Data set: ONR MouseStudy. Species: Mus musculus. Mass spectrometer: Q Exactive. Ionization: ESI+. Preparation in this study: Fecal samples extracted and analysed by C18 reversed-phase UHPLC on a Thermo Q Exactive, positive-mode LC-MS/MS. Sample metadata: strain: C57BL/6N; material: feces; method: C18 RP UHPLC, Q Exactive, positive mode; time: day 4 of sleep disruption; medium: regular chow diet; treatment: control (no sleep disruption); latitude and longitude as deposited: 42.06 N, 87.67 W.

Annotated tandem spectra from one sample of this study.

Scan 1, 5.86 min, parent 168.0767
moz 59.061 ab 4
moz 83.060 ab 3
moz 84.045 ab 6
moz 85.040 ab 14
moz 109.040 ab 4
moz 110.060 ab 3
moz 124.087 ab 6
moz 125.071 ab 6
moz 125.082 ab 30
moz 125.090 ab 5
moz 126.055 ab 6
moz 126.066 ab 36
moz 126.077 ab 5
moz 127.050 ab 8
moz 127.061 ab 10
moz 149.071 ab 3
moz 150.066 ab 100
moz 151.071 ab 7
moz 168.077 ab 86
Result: Likely formula C7H9N3O2 ([M+H]+, ion C7H10N3O2+). (p = 0.86).
Peak assignments: 168.077 C7H10N3O2+ (precursor); 150.066 C7H8N3O+; 127.050 C5H7N2O2+; 126.066 C5H8N3O+; 126.055 C6H8NO2+; 125.071 C6H9N2O+; 124.087 C6H10N3+; 85.040 C3H5N2O+; 84.045 C4H6NO+

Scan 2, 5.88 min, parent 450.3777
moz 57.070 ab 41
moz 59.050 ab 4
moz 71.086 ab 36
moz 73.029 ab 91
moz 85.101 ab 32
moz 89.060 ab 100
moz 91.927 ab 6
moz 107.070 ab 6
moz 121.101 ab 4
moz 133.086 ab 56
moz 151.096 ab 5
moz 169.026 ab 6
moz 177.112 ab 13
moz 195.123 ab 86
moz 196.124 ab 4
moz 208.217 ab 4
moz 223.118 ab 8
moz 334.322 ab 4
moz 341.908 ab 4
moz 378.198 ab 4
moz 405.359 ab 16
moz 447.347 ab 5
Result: Likely formula C24H48O6 ([M+NH4]+, ion C24H52NO6+). Likely class: Carboxylic acids and derivatives. (p = 0.98).
Peak assignments: 405.359 C23H49O5+; 223.118 C9H19O6+; 195.123 C8H19O5+; 151.096 C6H15O4+; 107.070 C4H11O3+; 85.101 C6H13+; 73.029 C3H5O2+; 71.086 C5H11+; 59.050 C3H7O+; 57.070 C4H9+
Possible structures for C24H48O6 [M+NH4]+ (probability): CCCCCCCCCCCCCCCOCCOCCOCCOCCOC=O (in silico) 20%; something else 80%

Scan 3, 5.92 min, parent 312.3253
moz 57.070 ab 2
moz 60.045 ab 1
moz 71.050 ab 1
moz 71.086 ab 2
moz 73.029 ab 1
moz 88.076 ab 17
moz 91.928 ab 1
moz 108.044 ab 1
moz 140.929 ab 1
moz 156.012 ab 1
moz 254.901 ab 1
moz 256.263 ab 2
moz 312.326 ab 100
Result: Likely formula C20H41NO ([M+H]+, ion C20H42NO+). (p = 0.95).
Peak assignments: 312.326 C20H42NO+ (precursor); 256.263 C16H34NO+; 88.076 C4H10NO+; 71.086 C5H11+; 71.050 C4H7O+; 60.045 C2H6NO+; 57.070 C4H9+
Possible structures for C20H41NO [M+H]+ (probability): N-hexadecylbutanamide, CCCCCCCCCCCCCCCCNC(=O)CCC 35%; N-hexadecyl-2-methylpropanamide, CCCCCCCCCCCCCCCCNC(=O)C(C)C 4%; something else 61%

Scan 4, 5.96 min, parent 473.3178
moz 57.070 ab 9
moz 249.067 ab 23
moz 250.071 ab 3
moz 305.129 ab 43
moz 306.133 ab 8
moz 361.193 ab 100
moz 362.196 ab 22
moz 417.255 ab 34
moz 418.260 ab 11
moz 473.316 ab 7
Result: Likely formula C29H45O3P ([M+H]+, ion C29H46O3P+). Likely class: Benzene and substituted derivatives. (p = 0.94).
Peak assignments: 473.316 C29H46O3P+ (precursor); 417.255 C25H38O3P+; 361.193 C21H30O3P+; 305.129 C17H22O3P+; 249.067 C13H14O3P+; 57.070 C4H9+
Possible structures for C29H45O3P [M+H]+ (probability): CC(C)(C)c1ccc(OP(C)(=O)Oc2ccc(C(C)(C)C)cc2C(C)(C)C)c(C(C)(C)C)c1 25%; bis(2,4-ditert-butylphenyl) methyl phosphite, COP(Oc1ccc(C(C)(C)C)cc1C(C)(C)C)Oc1ccc(C(C)(C)C)cc1C(C)(C)C 14%; Cc1cc(C(C)(C)C)c(OP(O)Oc2ccc(C(C)(C)C)cc2C(C)(C)C)c(C(C)(C)C)c1 11%; something else 50%

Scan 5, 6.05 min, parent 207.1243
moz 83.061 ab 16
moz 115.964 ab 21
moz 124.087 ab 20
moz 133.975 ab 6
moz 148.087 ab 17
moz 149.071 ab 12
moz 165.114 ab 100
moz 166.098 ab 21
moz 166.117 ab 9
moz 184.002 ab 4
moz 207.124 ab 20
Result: Ion formula C10H15N4O+; adduct and structure open. (p = 0.95).
Peak assignments: 207.124 C10H15N4O+ (precursor); 166.098 C8H12N3O+; 165.114 C8H13N4+; 149.071 C8H9N2O+; 148.087 C8H10N3+; 124.087 C6H10N3+; 83.061 C4H7N2+

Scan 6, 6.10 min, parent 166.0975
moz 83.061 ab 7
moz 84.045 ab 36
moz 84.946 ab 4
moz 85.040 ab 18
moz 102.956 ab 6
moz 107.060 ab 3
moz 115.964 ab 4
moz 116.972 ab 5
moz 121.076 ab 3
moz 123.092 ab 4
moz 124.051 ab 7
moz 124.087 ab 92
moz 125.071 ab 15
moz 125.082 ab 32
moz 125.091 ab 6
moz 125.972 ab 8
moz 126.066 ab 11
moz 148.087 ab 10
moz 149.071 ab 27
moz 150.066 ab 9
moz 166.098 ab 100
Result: Ion formula C8H12N3O+; adduct and structure open. (p = 1.00).
Peak assignments: 166.098 C8H12N3O+ (precursor); 150.066 C7H8N3O+; 149.071 C8H9N2O+; 148.087 C8H10N3+; 126.066 C5H8N3O+; 125.071 C6H9N2O+; 124.087 C6H10N3+; 124.051 C5H6N3O+; 123.092 C7H11N2+; 85.040 C3H5N2O+; 84.045 C4H6NO+; 83.061 C4H7N2+

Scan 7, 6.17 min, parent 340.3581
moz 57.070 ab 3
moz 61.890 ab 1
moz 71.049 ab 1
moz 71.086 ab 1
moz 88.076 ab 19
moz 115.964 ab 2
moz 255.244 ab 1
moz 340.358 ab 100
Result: Likely formula C22H45NO ([M+H]+, ion C22H46NO+). (p = 0.98).
Peak assignments: 340.358 C22H46NO+ (precursor); 88.076 C4H10NO+; 71.086 C5H11+; 71.049 C4H7O+; 57.070 C4H9+
Possible structures for C22H45NO [M+H]+ (probability): N-octadecylbutanamide, CCCCCCCCCCCCCCCCCCNC(=O)CCC 47%; 2-methyl-N-octadecylpropanamide, CCCCCCCCCCCCCCCCCCNC(=O)C(C)C 4%; something else 49%

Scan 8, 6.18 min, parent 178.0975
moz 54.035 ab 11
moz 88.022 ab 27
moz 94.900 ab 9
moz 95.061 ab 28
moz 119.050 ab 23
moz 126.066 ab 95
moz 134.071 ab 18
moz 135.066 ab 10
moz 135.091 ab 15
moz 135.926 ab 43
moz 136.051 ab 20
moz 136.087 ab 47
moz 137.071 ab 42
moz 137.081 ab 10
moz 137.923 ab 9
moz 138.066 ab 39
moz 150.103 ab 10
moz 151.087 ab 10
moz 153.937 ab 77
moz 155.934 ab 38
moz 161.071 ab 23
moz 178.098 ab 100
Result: Ion formula C9H12N3O+; adduct and structure open. (p = 0.92).
Peak assignments: 178.098 C9H12N3O+ (precursor); 161.071 C9H9N2O+; 151.087 C8H11N2O+; 150.103 C8H12N3+; 138.066 C6H8N3O+; 137.071 C7H9N2O+; 136.087 C7H10N3+; 136.051 C6H6N3O+; 135.091 C8H11N2+; 134.071 C7H8N3+; 126.066 C5H8N3O+; 119.050 C8H7O+; 95.061 C5H7N2+; 54.035 C3H4N+

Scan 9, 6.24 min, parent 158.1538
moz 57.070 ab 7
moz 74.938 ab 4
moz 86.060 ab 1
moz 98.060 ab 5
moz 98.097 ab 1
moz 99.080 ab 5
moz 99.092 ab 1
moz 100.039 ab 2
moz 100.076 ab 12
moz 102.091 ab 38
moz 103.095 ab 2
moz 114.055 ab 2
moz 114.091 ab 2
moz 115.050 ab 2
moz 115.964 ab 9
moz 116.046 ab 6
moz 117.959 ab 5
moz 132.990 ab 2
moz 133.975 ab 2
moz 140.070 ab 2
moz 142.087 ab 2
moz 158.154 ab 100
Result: Likely formula C9H19NO ([M+H]+, ion C9H20NO+). (p = 0.93).
Peak assignments: 158.154 C9H20NO+ (precursor); 114.091 C6H12NO+; 102.091 C5H12NO+; 100.076 C5H10NO+; 99.080 C6H11O+; 57.070 C4H9+

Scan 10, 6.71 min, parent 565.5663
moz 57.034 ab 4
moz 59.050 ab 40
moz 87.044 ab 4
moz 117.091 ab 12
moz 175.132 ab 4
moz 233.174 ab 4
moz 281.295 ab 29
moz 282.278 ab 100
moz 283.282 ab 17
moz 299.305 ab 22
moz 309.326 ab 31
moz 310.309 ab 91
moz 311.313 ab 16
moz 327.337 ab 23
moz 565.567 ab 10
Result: Likely formula C36H72N2O2 ([M+H]+, ion C36H73N2O2+). Likely class: Fatty Acyls. (p = 1.00).
Peak assignments: 565.567 C36H73N2O2+ (precursor); 327.337 C20H43N2O+; 309.326 C20H41N2+; 299.305 C18H39N2O+; 282.278 C18H36NO+; 281.295 C18H37N2+; 117.091 C6H13O2+; 87.044 C4H7O2+; 59.050 C3H7O+
Possible structures for C36H72N2O2 [M+H]+ (probability): N-[2-(hexadecanoylamino)ethyl]octadecanamide, CCCCCCCCCCCCCCCCCC(=O)NCCNC(=O)CCCCCCCCCCCCCCC 56%; something else 44%

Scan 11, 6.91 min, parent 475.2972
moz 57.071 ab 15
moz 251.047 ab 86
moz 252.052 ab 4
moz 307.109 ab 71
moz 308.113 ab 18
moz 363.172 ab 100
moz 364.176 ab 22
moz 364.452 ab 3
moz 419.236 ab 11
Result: Likely formula C28H43O4P ([M+H]+, ion C28H44O4P+). Likely class: Organic phosphoric acids and derivatives. (p = 0.90).
Peak assignments: 419.236 C24H36O4P+; 363.172 C20H28O4P+; 307.109 C16H20O4P+; 251.047 C12H12O4P+; 57.071 C4H9+
Possible structures for C28H43O4P [M+H]+ (probability): bis(2,4-ditert-butylphenyl) hydrogen phosphate, CC(C)(C)c1ccc(OP(=O)(O)Oc2ccc(C(C)(C)C)cc2C(C)(C)C)c(C(C)(C)C)c1 30%; bis(2,6-ditert-butylphenyl) hydrogen phosphate, CC(C)(C)c1cccc(C(C)(C)C)c1OP(=O)(O)Oc1c(C(C)(C)C)cccc1C(C)(C)C 7%; CC(C)(C)CC(C)(C)c1ccc(OP(=O)(O)Oc2ccc(C(C)(C)CC(C)(C)C)cc2)cc1 4%; bis(3,5-ditert-butylphenyl) hydrogen phosphate, CC(C)(C)c1cc(OP(=O)(O)Oc2cc(C(C)(C)C)cc(C(C)(C)C)c2)cc(C(C)(C)C)c1 3%; something else 56%

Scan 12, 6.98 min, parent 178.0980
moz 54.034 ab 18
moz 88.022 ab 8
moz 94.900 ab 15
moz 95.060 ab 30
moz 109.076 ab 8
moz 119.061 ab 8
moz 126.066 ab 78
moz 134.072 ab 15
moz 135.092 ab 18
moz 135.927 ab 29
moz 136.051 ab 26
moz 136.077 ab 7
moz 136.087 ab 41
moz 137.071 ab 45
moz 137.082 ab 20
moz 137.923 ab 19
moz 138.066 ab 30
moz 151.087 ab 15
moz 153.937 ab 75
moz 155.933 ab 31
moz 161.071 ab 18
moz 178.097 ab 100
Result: Ion formula C9H12N3O+; adduct and structure open. (p = 0.92).
Peak assignments: 178.097 C9H12N3O+ (precursor); 161.071 C9H9N2O+; 151.087 C8H11N2O+; 138.066 C6H8N3O+; 137.071 C7H9N2O+; 136.087 C7H10N3+; 136.051 C6H6N3O+; 135.092 C8H11N2+; 134.072 C7H8N3+; 126.066 C5H8N3O+; 119.061 C7H7N2+; 109.076 C6H9N2+; 95.060 C5H7N2+; 54.034 C3H4N+
